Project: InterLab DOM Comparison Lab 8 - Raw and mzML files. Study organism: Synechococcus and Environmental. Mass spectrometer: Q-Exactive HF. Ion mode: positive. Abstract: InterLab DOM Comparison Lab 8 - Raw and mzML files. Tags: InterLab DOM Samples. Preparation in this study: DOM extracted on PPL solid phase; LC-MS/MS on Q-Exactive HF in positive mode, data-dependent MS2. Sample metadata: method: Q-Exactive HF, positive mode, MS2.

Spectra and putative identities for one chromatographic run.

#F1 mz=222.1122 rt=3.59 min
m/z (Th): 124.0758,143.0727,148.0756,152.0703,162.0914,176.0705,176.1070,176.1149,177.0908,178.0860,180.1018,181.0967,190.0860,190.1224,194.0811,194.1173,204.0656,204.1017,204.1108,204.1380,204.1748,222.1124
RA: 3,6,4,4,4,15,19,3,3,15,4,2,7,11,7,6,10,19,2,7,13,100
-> Ion formula C12H16NO3+; adduct and structure open. Estimated probability 0.99.
Peaks: 124.0758 = C7H10NO+ (loss of C5H6O2); 143.0727 = C10H9N+•; 148.0756 = C9H10NO+ (loss of C3H6O2); 152.0703 = C8H10NO2+ (loss of C4H6O); 162.0914 = C10H12NO+ (loss of C2H4O2); 176.0705 = C10H10NO2+ (loss of C2H6O); 176.1070 = C11H14NO+ (loss of CH2O2); 177.0908 = C11H13O2+ (loss of CH3NO); 178.0860 = C10H12NO2+ (loss of C2H4O); 180.1018 = C10H14NO2+ (loss of C2H2O); 190.0860 = C11H12NO2+ (loss of CH4O); 194.0811 = C10H12NO3+ (loss of C2H4); 194.1173 = C11H16NO2+ (loss of CO); 204.1017 = C12H14NO2+ (loss of H2O); 222.1124 = C12H16NO3+ precursor

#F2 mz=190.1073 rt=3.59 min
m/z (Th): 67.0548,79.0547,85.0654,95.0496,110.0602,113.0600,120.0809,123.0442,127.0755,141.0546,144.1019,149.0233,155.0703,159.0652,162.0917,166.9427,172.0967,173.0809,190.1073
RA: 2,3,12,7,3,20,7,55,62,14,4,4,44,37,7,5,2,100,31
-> Ion C8H16NO4+, likely [M+NH4]+ of C8H12O4; structure open. Estimated probability 0.97.
Peaks: 85.0654 = C5H9O+; 95.0496 = C6H7O+ (loss of C2H9NO3); 113.0600 = C6H9O2+ (loss of C2H7NO2); 123.0442 = C7H7O2+ (loss of CH9NO2); 127.0755 = C7H11O2+ (loss of CH5NO2); 141.0546 = C7H9O3+ (loss of CH7NO); 155.0703 = C8H11O3+ (loss of H2O + NH3); 159.0652 = C7H11O4+ (loss of CH5N); 173.0809 = C8H13O4+ (loss of NH3); 190.1073 = C8H16NO4+ precursor
Ranked candidates for C8H12O4 [M+NH4]+: methyl 5,5-dimethyl-2-oxooxolane-3-carboxylate, COC(=O)C1CC(C)(C)OC1=O 13%; methyl (2R,3R)-2,3-dimethyl-5-oxooxolane-2-carboxylate, COC(=O)C1(C)OC(=O)CC1C 3%; none of these 84%

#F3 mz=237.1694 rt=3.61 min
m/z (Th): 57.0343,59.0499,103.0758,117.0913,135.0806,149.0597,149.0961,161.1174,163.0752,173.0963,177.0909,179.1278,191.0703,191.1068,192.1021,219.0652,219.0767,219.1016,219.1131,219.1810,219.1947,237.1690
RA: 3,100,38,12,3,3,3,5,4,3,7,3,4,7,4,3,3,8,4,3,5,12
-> Ion C11H25O5+, likely [M+H]+ of C11H24O5; structure open. Estimated probability 0.93.
Peaks: 59.0499 = C3H7O+; 103.0758 = C5H11O2+; 117.0913 = C6H13O2+; 161.1174 = C8H17O3+ (loss of C3H8O2); 237.1690 = C11H25O5+ precursor

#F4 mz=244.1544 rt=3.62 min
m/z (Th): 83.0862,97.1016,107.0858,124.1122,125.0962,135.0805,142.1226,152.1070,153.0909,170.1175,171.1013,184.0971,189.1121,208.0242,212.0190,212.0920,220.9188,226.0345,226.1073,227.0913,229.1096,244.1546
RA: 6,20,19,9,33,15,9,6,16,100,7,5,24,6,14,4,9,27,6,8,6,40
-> Ion formula C12H22NO4+; adduct and structure open. Estimated probability 1.00.
Peaks: 83.0862 = C6H11+; 97.1016 = C7H13+; 107.0858 = C8H11+; 124.1122 = C8H14N+; 125.0962 = C8H13O+; 135.0805 = C9H11O+; 142.1226 = C8H16NO+; 152.1070 = C9H14NO+ (loss of C3H8O3); 153.0909 = C9H13O2+ (loss of C3H9NO2); 170.1175 = C9H16NO2+ (loss of C3H6O2); 171.1013 = C9H15O3+ (loss of C3H7NO); 184.0971 = C9H14NO3+ (loss of C3H8O); 189.1121 = C9H17O4+ (loss of C3H5N); 244.1546 = C12H22NO4+ precursor

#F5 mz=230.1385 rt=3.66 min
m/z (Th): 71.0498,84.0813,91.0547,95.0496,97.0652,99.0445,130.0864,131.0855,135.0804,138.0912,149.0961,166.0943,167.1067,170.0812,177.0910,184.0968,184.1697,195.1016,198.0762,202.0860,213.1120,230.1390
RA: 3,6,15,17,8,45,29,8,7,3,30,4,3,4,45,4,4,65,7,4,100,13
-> Ion formula C11H20NO4+; adduct and structure open. Estimated probability 1.00.
Peaks: 91.0547 = C7H7+; 95.0496 = C6H7O+; 97.0652 = C6H9O+; 99.0445 = C5H7O2+; 131.0855 = C10H11+ (loss of CH9NO4); 135.0804 = C9H11O+ (loss of C2H9NO3); 149.0961 = C10H13O+ (loss of CH7NO3); 177.0910 = C11H13O2+ (loss of 2 H2O + NH3); 195.1016 = C11H15O3+ (loss of H2O + NH3); 213.1120 = C11H17O4+ (loss of NH3); 230.1390 = C11H20NO4+ precursor

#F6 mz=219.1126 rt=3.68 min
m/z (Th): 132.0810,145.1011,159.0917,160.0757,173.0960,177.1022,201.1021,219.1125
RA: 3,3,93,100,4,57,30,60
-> Ion C12H15N2O2+, likely [M+H]+ of C12H14N2O2; structure open. Estimated probability 1.00.
Peaks: 159.0917 = C10H11N2+ (loss of C2H4O2); 160.0757 = C10H10NO+ (loss of C2H5NO); 177.1022 = C10H13N2O+ (loss of C2H2O); 201.1021 = C12H13N2O+ (loss of H2O); 219.1125 = C12H15N2O2+ precursor
Ranked candidates for C12H14N2O2 [M+H]+: N-Acetylserotonin, CC(=O)NCCc1c[nH]c2ccc(O)cc12 11%; 3a-acetoxyl-1,2,3,3a,8,8a-hexahydropyrrolo-[2,3-b]indol, CC(=O)OC12CCNC1Nc1ccccc12 3%; none of these 86%

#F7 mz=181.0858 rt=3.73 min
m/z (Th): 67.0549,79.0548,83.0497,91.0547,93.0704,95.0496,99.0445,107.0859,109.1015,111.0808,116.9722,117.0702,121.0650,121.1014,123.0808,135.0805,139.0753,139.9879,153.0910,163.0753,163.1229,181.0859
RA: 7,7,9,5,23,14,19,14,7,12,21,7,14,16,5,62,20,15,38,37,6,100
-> Ion formula C10H13O3+; adduct and structure open. Estimated probability 1.00.
Peaks: 67.0549 = C5H7+; 79.0548 = C6H7+; 83.0497 = C5H7O+ (loss of C5H6O2); 91.0547 = C7H7+ (loss of C3H6O3); 93.0704 = C7H9+ (loss of C3H4O3); 95.0496 = C6H7O+ (loss of C4H6O2); 99.0445 = C5H7O2+ (loss of C5H6O); 107.0859 = C8H11+ (loss of C2H2O3); 109.1015 = C8H13+ (loss of C2O3); 111.0808 = C7H11O+ (loss of C3H2O2); 117.0702 = C9H9+ (loss of CH2O2 + H2O); 121.0650 = C8H9O+ (loss of C2H4O2); 123.0808 = C8H11O+ (loss of C2H2O2); 135.0805 = C9H11O+ (loss of CH2O2); 139.0753 = C8H11O2+ (loss of C2H2O); 153.0910 = C9H13O2+ (loss of CO); 163.0753 = C10H11O2+ (loss of H2O); 181.0859 = C10H13O3+ precursor

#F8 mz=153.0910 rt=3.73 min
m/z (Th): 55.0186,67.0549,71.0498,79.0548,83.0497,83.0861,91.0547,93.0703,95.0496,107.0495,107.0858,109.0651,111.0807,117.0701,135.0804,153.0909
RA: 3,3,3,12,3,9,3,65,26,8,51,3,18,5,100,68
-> Ion formula C9H13O2+; adduct and structure open. Possibly formed in the source. Estimated probability 1.00. Co-elutes with F7, which gives this ion as a fragment: possibly formed in the source.
Peaks: 79.0548 = C6H7+ (loss of C3H6O2); 83.0861 = C6H11+ (loss of C3H2O2); 93.0703 = C7H9+ (loss of C2H4O2); 95.0496 = C6H7O+ (loss of C3H6O); 107.0495 = C7H7O+ (loss of C2H6O); 107.0858 = C8H11+ (loss of CH2O2); 111.0807 = C7H11O+ (loss of C2H2O); 117.0701 = C9H9+ (loss of 2 H2O); 135.0804 = C9H11O+ (loss of H2O); 153.0909 = C9H13O2+ precursor

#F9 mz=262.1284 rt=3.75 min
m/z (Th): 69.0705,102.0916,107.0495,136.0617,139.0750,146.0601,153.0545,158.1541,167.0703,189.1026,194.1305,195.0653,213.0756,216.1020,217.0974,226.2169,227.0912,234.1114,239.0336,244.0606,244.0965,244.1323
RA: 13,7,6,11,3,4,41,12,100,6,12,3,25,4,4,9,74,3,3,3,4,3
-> Ion C11H20NO6+, likely [M+NH4]+ of C11H16O6; structure open. Estimated probability 0.95.
Peaks: 69.0705 = C5H9+; 107.0495 = C7H7O+; 153.0545 = C8H9O3+; 167.0703 = C9H11O3+ (loss of C2H9NO3); 213.0756 = C10H13O5+ (loss of CH7NO); 227.0912 = C11H15O5+ (loss of H2O + NH3)

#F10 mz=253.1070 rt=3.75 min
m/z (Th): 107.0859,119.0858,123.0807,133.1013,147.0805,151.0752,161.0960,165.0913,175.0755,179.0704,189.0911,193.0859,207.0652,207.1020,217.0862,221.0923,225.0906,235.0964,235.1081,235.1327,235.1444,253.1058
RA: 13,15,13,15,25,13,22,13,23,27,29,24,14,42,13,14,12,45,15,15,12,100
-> No annotation.

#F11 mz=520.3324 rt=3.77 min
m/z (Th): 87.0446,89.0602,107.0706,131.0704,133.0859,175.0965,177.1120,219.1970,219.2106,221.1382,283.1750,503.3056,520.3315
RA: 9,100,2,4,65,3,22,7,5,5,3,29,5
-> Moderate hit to undecaethylene glycol, OCCOCCOCCOCCOCCOCCOCCOCCOCCOCCOCCO; C22H46O12 as [M+NH4]+. The formula is firmer than the structure.
Peaks: 87.0446 = C4H7O2+; 89.0602 = C4H9O2+; 131.0704 = C6H11O3+; 133.0859 = C6H13O3+; 175.0965 = C8H15O4+; 177.1120 = C8H17O4+; 221.1382 = C10H21O5+; 503.3056 = C22H47O12+ (loss of NH3); 520.3315 = C22H50NO12+ precursor

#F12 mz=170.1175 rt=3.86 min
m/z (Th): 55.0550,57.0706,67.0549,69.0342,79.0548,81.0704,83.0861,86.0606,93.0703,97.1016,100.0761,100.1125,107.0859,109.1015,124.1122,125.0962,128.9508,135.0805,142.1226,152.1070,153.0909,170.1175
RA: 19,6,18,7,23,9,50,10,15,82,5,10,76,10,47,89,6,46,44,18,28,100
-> Ion formula C9H16NO2+; adduct and structure open. Estimated probability 1.00.
Peaks: 55.0550 = C4H7+; 57.0706 = C4H9+; 67.0549 = C5H7+; 69.0342 = C4H5O+; 79.0548 = C6H7+ (loss of C3H9NO2); 81.0704 = C6H9+ (loss of C3H7NO2); 83.0861 = C6H11+ (loss of C3H5NO2); 86.0606 = C4H8NO+ (loss of C5H8O); 93.0703 = C7H9+ (loss of C2H7NO2); 97.1016 = C7H13+ (loss of C2H3NO2); 100.0761 = C5H10NO+ (loss of C4H6O); 100.1125 = C6H14N+ (loss of C3H2O2); 107.0859 = C8H11+ (loss of CH5NO2); 109.1015 = C8H13+ (loss of CH3NO2); 124.1122 = C8H14N+ (loss of CH2O2); 125.0962 = C8H13O+ (loss of CH3NO); 135.0805 = C9H11O+ (loss of H2O + NH3); 142.1226 = C8H16NO+ (loss of CO); 152.1070 = C9H14NO+ (loss of H2O); 153.0909 = C9H13O2+ (loss of NH3); 170.1175 = C9H16NO2+ precursor
